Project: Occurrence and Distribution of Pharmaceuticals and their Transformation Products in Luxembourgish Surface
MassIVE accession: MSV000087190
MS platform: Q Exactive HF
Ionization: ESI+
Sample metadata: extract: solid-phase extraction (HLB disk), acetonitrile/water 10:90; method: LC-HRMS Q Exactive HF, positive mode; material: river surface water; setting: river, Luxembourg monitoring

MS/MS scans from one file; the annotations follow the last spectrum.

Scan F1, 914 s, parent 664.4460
59.049: 23 = C3H7O+
73.028: 2
73.065: 2
85.065: 3
87.044: 14 = C4H7O2+
87.080: 2
89.060: 100 = C4H9O2+
101.060: 6 = C5H9O2+
103.075: 16 = C5H11O2+
107.070: 3
117.091: 1
121.086: 1
129.091: 3
131.070: 4
133.086: 54 = C6H13O3+
145.086: 1
147.101: 11 = C7H15O3+
173.117: 1
175.096: 1
177.112: 8 = C8H17O4+
191.127: 3
Scan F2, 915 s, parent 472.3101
55.018: 4
59.049: 27 = C3H7O+
73.028: 73 = C3H5O2+
87.044: 41 = C4H7O2+
89.060: 73 = C4H9O2+
90.063: 10
91.039: 2
99.044: 100 = C5H7O2+
101.060: 6 = C5H9O2+
103.039: 4 = C4H7O3+
103.075: 10 = C5H11O2+
107.070: 2
113.059: 63 = C6H9O2+
117.054: 88 = C5H9O3+
117.091: 7 = C6H13O2+
127.075: 13 = C7H11O2+
129.091: 2
131.070: 41 = C6H11O3+
133.086: 45 = C6H13O3+
134.089: 11
147.101: 5 = C7H15O3+
157.086: 4
161.080: 17 = C7H13O4+
175.096: 20 = C8H15O4+
177.112: 3
205.107: 34 = C9H17O5+
208.106: 2
219.122: 3
Scan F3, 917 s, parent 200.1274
57.070: 20 = C4H9+
60.081: 75 = C3H10N+
67.054: 25 = C5H7+
71.049: 20 = C4H7O+
71.085: 27 = C5H11+
74.096: 24 = C4H12N+
75.100: 25
77.034: 19
81.070: 50 = C6H9+
85.065: 59 = C5H9O+
85.101: 30 = C6H13+
89.060: 31 = C4H9O2+
91.054: 26 = C7H7+
95.085: 56 = C7H11+
100.076: 17 = C5H10NO+
109.065: 41 = C7H9O+ (C3H9NO2 lost)
118.115: 16
119.060: 18
121.065: 27 = C8H9O+ (C2H9NO2 lost)
147.117: 59
153.967: 19
155.016: 50
165.127: 41
167.844: 18
172.096: 56 = C8H14NO3+ (C2H4 lost)
173.003: 16
183.138: 43
200.128: 100 = precursor
Scan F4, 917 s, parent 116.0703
56.050: 52 = C3H6N+ (C2H4O2 lost)
58.065: 3
60.044: 24 = C2H6NO+ (C3H4O lost)
66.965: 2
70.065: 18 = C4H8N+ (CH2O2 lost)
71.049: 21 = C4H7O+ (CH3NO lost)
72.044: 3
72.081: 4
74.060: 6 = C3H8NO+ (C2H2O lost)
74.096: 21
84.044: 100 = C4H6NO+ (CH4O lost)
88.076: 68 = C4H10NO+ (CO lost)
98.060: 4 = C5H8NO+ (H2O lost)
99.044: 15 = C5H7O2+ (NH3 lost)
116.070: 58 = precursor
Scan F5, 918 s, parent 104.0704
56.050: 100 = C3H6N+ (CH4O2 lost)
57.033: 4 = C3H5O+ (CH5NO lost)
58.065: 32 = C3H8N+ (CH2O2 lost)
60.081: 4
62.060: 3
67.974: 2
72.044: 18 = C3H6NO+ (CH4O lost)
74.060: 10 = C3H8NO+ (CH2O lost)
76.076: 8 = C3H10NO+ (CO lost)
86.060: 15 = C4H8NO+ (H2O lost)
86.096: 4
87.068: 3
94.986: 2
104.070: 36 = precursor
Scan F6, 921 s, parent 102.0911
56.050: 3 = C3H6N+ (C2H6O lost)
58.065: 17 = C3H8N+ (C2H4O lost)
72.081: 7 = C4H10N+ (CH2O lost)
74.060: 13 = C3H8NO+ (C2H4 lost)
74.096: 42 = C4H12N+ (CO lost)
85.028: 3
102.091: 100 = precursor
Scan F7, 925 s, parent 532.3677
59.049: 7 = C3H7O+
73.065: 1
85.065: 1
87.044: 12 = C4H7O2+
89.060: 100 = C4H9O2+
103.075: 1
107.070: 2
117.091: 3
121.086: 1
129.091: 2
131.070: 4 = C6H11O3+
133.086: 51 = C6H13O3+
175.096: 1
177.112: 14 = C8H17O4+
Scan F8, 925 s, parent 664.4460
59.049: 14 = C3H7O+
73.028: 2
73.065: 1
85.065: 2
87.044: 13 = C4H7O2+
87.080: 1
89.060: 100 = C4H9O2+
101.060: 4 = C5H9O2+
103.075: 10 = C5H11O2+
107.070: 3
117.091: 2
121.086: 1
129.091: 3
131.070: 4
133.086: 58 = C6H13O3+
147.101: 8 = C7H15O3+
175.096: 1
177.112: 8 = C8H17O4+
191.127: 2
Scan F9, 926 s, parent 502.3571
57.034: 3
59.049: 75 = C3H7O+
73.028: 3
73.065: 2
85.065: 3
87.044: 12 = C4H7O2+
87.080: 2
89.060: 100 = C4H9O2+
90.063: 2
99.080: 2
101.060: 12 = C5H9O2+
101.096: 2
102.067: 2
103.075: 51 = C5H11O2+
107.070: 3
115.075: 3
117.091: 6 = C6H13O2+
121.086: 2
129.091: 3
131.070: 2
133.086: 36 = C6H13O3+
145.086: 3
147.101: 25 = C7H15O3+
161.117: 6 = C8H17O3+
177.112: 7 = C8H17O4+
191.127: 4 = C9H19O4+
205.143: 3
240.027: 1
Scan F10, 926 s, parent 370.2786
57.034: 2
59.049: 82 = C3H7O+
89.060: 2
101.060: 4 = C5H9O2+
103.075: 100 = C5H11O2+
117.091: 8 = C6H13O2+
133.086: 1
161.117: 19 = C8H17O3+
175.132: 1
208.058: 2
219.159: 2
240.027: 1
Scan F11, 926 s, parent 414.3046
57.034: 4 = C3H5O+
59.049: 79 = C3H7O+
73.028: 6 = C3H5O2+
80.054: 8
85.065: 2
87.044: 8 = C4H7O2+
87.080: 2
89.060: 100 = C4H9O2+
90.063: 2
99.044: 2
99.080: 2
101.060: 6 = C5H9O2+
102.067: 8
103.075: 50 = C5H11O2+
107.070: 3
117.091: 14 = C6H13O2+
121.086: 2
124.081: 3
129.091: 2
133.086: 14 = C6H13O3+
147.101: 30 = C7H15O3+
161.117: 9 = C8H17O3+
175.133: 2
177.112: 4
205.143: 5 = C10H21O4+
207.063: 3
218.045: 4
219.049: 3
Scan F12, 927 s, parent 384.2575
57.034: 3
59.049: 75 = C3H7O+
73.028: 8 = C3H5O2+
73.065: 4
77.060: 3
80.054: 6
81.070: 2
87.044: 6 = C4H7O2+
89.060: 35 = C4H9O2+
99.044: 3
101.874: 2
102.067: 4
103.075: 9 = C5H11O2+
115.075: 5 = C6H11O2+
117.054: 100 = C5H9O3+
117.091: 12 = C6H13O2+
131.070: 7 = C6H11O3+
133.086: 11 = C6H13O3+
135.065: 3
150.077: 4
172.909: 2
175.029: 2
175.097: 4 = C8H15O4+
238.012: 3
271.018: 3
311.331: 3
366.228: 3
375.712: 2
Scan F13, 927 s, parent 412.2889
57.034: 37 = C3H5O+
59.049: 31 = C3H7O+
69.070: 3
73.028: 13 = C3H5O2+
73.065: 9 = C4H9O+
80.054: 5
85.065: 57 = C5H9O+
87.044: 50 = C4H7O2+
87.080: 18 = C5H11O+
89.060: 100 = C4H9O2+
99.080: 10 = C6H11O+
101.060: 17 = C5H9O2+
103.039: 4
103.075: 11 = C5H11O2+
117.054: 30 = C5H9O3+
117.091: 5 = C6H13O2+
121.086: 3
129.091: 32 = C7H13O2+
131.070: 7 = C6H11O3+
131.107: 5 = C7H15O2+
133.086: 58 = C6H13O3+
143.106: 24 = C8H15O2+
147.101: 8 = C7H15O3+
161.118: 3
173.117: 7 = C9H17O3+
175.096: 3
177.112: 8 = C8H17O4+
401.226: 3
Scan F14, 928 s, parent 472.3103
59.049: 22 = C3H7O+
69.070: 3
73.028: 100 = C3H5O2+
80.054: 2
85.065: 2
87.044: 14 = C4H7O2+
87.080: 3
89.060: 44 = C4H9O2+
99.044: 11 = C5H7O2+
101.060: 4 = C5H9O2+
102.067: 2
103.039: 3
103.075: 9 = C5H11O2+
107.070: 2
113.059: 4
117.054: 37 = C5H9O3+
117.091: 3
131.070: 9 = C6H11O3+
133.086: 21 = C6H13O3+
147.101: 6 = C7H15O3+
161.080: 3
175.096: 2
177.112: 5 = C8H17O4+
205.107: 14 = C9H17O5+
205.122: 60 = C13H17O2+
207.849: 2
207.860: 2
454.273: 18
Scan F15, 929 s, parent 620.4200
59.049: 7 = C3H7O+
73.065: 2
85.065: 2
87.044: 19 = C4H7O2+
89.060: 100 = C4H9O2+
103.075: 1
107.070: 2
117.091: 3
121.086: 1
129.091: 2
131.070: 6 = C6H11O3+
133.086: 52 = C6H13O3+
175.096: 3
177.112: 9 = C8H17O4+
Scan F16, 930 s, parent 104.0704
56.050: 100 = C3H6N+ (CH4O2 lost)
57.034: 3
58.065: 32 = C3H8N+ (CH2O2 lost)
60.081: 5 = C3H10N+ (CO2 lost)
62.060: 5 = C2H8NO+ (C2H2O lost)
72.044: 22 = C3H6NO+ (CH4O lost)
74.060: 13 = C3H8NO+ (CH2O lost)
76.075: 8 = C3H10NO+ (CO lost)
86.060: 20 = C4H8NO+ (H2O lost)
86.096: 3
87.068: 3
90.060: 3
104.070: 42 = precursor
Scan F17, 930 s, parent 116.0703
56.050: 46 = C3H6N+ (C2H4O2 lost)
57.070: 2
60.044: 23 = C2H6NO+ (C3H4O lost)
70.065: 18 = C4H8N+ (CH2O2 lost)
71.049: 22 = C4H7O+ (CH3NO lost)
72.044: 2
72.081: 6 = C4H10N+ (CO2 lost)
74.060: 6 = C3H8NO+ (C2H2O lost)
74.096: 19
84.044: 100 = C4H6NO+ (CH4O lost)
86.060: 2
88.076: 63 = C4H10NO+ (CO lost)
98.060: 3
99.044: 10 = C5H7O2+ (NH3 lost)
116.070: 56 = precursor
Scan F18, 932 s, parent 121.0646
53.039: 5 = C4H5+ (C4H4O lost)
57.935: 1
58.943: 1
59.049: 1
71.065: 1
75.945: 1
79.054: 4 = C6H7+ (C2H2O lost)
81.033: 1
83.041: 1
88.991: 1
91.054: 15 = C7H7+ (CH2O lost)
91.940: 3
92.948: 2
93.070: 41 = C7H9+ (CO lost)
93.956: 2
94.964: 2
95.049: 24 = C6H7O+ (C2H2 lost)
103.054: 13 = C8H7+ (H2O lost)
104.948: 15
105.045: 5
105.070: 5
106.964: 9
118.964: 3
121.065: 100 = precursor
Scan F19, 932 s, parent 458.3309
57.034: 4
59.049: 96 = C3H7O+
73.028: 7 = C3H5O2+
73.065: 3
80.054: 9
85.065: 3
87.044: 11 = C4H7O2+
87.080: 3
89.060: 100 = C4H9O2+
99.080: 2
101.060: 13 = C5H9O2+
102.067: 9
103.075: 77 = C5H11O2+
107.070: 3
115.075: 2
117.091: 9 = C6H13O2+
121.086: 2
124.080: 4
129.091: 2
131.070: 2
133.086: 46 = C6H13O3+
143.106: 2
147.101: 41 = C7H15O3+
155.099: 2
161.117: 11 = C8H17O3+
177.112: 4
191.127: 5 = C9H19O4+
205.143: 3
Scan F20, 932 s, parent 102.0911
56.050: 4 = C3H6N+ (C2H6O lost)
57.070: 2 = C4H9+ (CH3NO lost)
58.065: 20 = C3H8N+ (C2H4O lost)
60.044: 2 = C2H6NO+ (C3H6 lost)
72.081: 6 = C4H10N+ (CH2O lost)
74.060: 14 = C3H8NO+ (C2H4 lost)
74.096: 38 = C4H12N+ (CO lost)
85.028: 4
102.091: 100 = precursor

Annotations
F1 (664.4460): C30H66NO14+; most likely C30H62O14 as [M+NH4]+. No structure assigned. Likely class: Organooxygen compounds.
F2 (472.3101): C21H46NO10+; most likely C21H42O10 as [M+NH4]+. No structure assigned.
Chance of each structure for C21H42O10 [M+NH4]+: CC(C)(C)OC(=O)CCOCCOCCOCCOCCOCCOCCOCCO (0.26) | something else (0.74)
F3 (200.1274): The ion is C10H18NO3+.
Chance of each structure for C10H14O3 [M+NH4]+: Mephenesin, Cc1ccccc1OCC(O)CO (0.30) | something else (0.70)
F4 (116.0703): The ion is C5H10NO2+.
F5 (104.0704): The ion is C4H10NO2+.
F6 (102.0911): The ion is C5H12NO+.
F7 (532.3677): C24H54NO11+; most likely C24H50O11 as [M+NH4]+. No structure assigned. Likely class: Organooxygen compounds.
Chance of each structure for C24H50O11 [M+NH4]+: CC(CO)OCC(C)OCC(C)OCC(C)OCCOCCOCCOCCOCCOCCO (in silico) (0.08) | CCCCOCCOCCOCCOCCOCCOCCOCCOCCOCCOCCO (0.08) | CCC(C)OCCOCCOCCOCCOCCOCCOCCOCCOCCOCCO (0.04) | something else (0.80)
F8 (664.4460): C30H66NO14+; most likely C30H62O14 as [M+NH4]+. No structure assigned. Likely class: Organooxygen compounds.
F9 (502.3571): C23H52NO10+; most likely C23H48O10 as [M+NH4]+. No structure assigned. Likely class: Organooxygen compounds.
Chance of each structure for C23H48O10 [M+NH4]+: CCCCOCCOCCOCCOCCOCCOCCOCCOCCOCCOC (0.20) | something else (0.80)
F10 (370.2786): C17H40NO7+; most likely C17H36O7 as [M+NH4]+. No structure assigned. Likely class: Organooxygen compounds.
Chance of each structure for C17H36O7 [M+NH4]+: CC(O)COC(C)COC(C)COC(C)COC(C)COCCO (in silico) (0.10) | CC(CO)OCC(C)OCC(C)OCC(C)OCC(C)OCCO (in silico) (0.03) | something else (0.87)
F11 (414.3046): C19H44NO8+; most likely C19H40O8 as [M+NH4]+. No structure assigned. Likely class: Organooxygen compounds.
Chance of each structure for C19H40O8 [M+NH4]+: CC(CO)OCC(C)OCC(C)OCC(C)OCC(C)OCCOCCO (in silico) (0.08) | CC(O)COC(C)COC(C)COC(C)COC(C)COCCOCCO (in silico) (0.03) | something else (0.89)
F12 (384.2575): C17H38NO8+; most likely C17H34O8 as [M+NH4]+. No structure assigned. Likely class: Carboxylic acids and derivatives.
F13 (412.2889): C19H42NO8+; most likely C19H38O8 as [M+NH4]+. No structure assigned.
F14 (472.3103): C21H46NO10+; most likely C21H42O10 as [M+NH4]+. No structure assigned.
F15 (620.4200): C28H62NO13+; most likely C28H58O13 as [M+NH4]+. No structure assigned. Likely class: Organooxygen compounds.
F16 (104.0704): The ion is C4H10NO2+.
F17 (116.0703): The ion is C5H10NO2+.
F18 (121.0646): The ion is C8H9O+.
F19 (458.3309): C21H48NO9+; most likely C21H44O9 as [M+NH4]+. No structure assigned. Likely class: Organooxygen compounds.
Chance of each structure for C21H44O9 [M+NH4]+: CCCCOCCOCCOCCOCCOCCOCCOCCOCCOC (0.17) | something else (0.83)
F20 (102.0911): The ion is C5H12NO+.
